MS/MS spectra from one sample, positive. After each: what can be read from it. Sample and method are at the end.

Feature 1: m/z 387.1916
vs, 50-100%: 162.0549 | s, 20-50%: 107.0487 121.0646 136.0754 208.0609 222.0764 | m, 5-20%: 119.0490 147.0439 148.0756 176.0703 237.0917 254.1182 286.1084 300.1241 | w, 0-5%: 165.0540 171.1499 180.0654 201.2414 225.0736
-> Likely formula C21H27N2O5 ([M]+, ion C21H27N2O5+). Class: Carboxylic acids and derivatives. Estimated probability 0.96. Elutes at 6.8 min.
Assigned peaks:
- 107.0487 = C7H7O+
- 119.0490 = C8H7O+
- 121.0646 = C8H9O+
- 136.0754 = C8H10NO+
- 147.0439 = C9H7O2+
- 148.0756 = C9H10NO+
- 162.0549 = C9H8NO2+
- 165.0540 = C9H9O3+
- 176.0703 = C10H10NO2+
- 208.0609 = C10H10NO4+
- 222.0764 = C11H12NO4+
- 286.1084 = C19H14N2O+•
- 300.1241 = C20H16N2O+•
Candidates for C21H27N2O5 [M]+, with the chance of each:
- C[N+](C)(C)C(Cc1ccc(O)cc1)C(=O)NC(Cc1ccc(O)cc1)C(=O)O (in silico): 0.22
- none of these: 0.78

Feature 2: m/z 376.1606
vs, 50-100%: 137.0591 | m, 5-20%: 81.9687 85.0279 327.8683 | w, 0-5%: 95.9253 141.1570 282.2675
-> The ion is C16H26NO9+. Estimated probability 0.93. Elutes at 6.8 min.
Assigned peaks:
- 85.0279 = C4H5O2+
- 137.0591 = C8H9O2+

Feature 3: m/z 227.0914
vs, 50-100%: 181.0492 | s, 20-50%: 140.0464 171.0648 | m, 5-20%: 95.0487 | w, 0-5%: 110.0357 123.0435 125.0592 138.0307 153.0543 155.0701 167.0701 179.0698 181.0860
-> The ion is C11H15O5+. Class: Organooxygen compounds. Estimated probability 1.00. Elutes at 7.0 min.
Assigned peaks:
- 95.0487 = C6H7O+
- 140.0464 = C7H8O3+•
- 167.0701 = C9H11O3+ loss of C2H4O2
- 171.0648 = C8H11O4+ loss of C3H4O
- 181.0492 = C9H9O4+ loss of C2H6O

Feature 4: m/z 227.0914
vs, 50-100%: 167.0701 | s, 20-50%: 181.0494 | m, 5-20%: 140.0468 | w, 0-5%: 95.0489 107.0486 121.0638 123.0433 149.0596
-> Likely formula C11H14O5 ([M+H]+, ion C11H15O5+). Estimated probability 0.89. Elutes at 7.1 min.
Assigned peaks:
- 107.0486 = C7H7O+
- 121.0638 = C8H9O+
- 123.0433 = C7H7O2+
- 149.0596 = C9H9O2+ loss of C2H6O3
- 167.0701 = C9H11O3+ loss of C2H4O2
- 181.0494 = C9H9O4+ loss of C2H6O

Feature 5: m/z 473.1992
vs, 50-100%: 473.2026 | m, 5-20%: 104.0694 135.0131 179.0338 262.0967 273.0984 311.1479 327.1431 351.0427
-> Unassigned. Elutes at 7.1 min.

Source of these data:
Source: Sorghum bicolor
Instrument: Orbitrap Fusion
Preparation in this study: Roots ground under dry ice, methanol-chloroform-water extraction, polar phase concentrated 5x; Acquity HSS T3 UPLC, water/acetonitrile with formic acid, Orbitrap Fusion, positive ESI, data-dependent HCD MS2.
Strain: accession PI29
Material: root
Method: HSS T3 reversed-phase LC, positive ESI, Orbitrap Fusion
Title: Sorghum Root Metabolomics
Keywords: Sorghum, root, plant
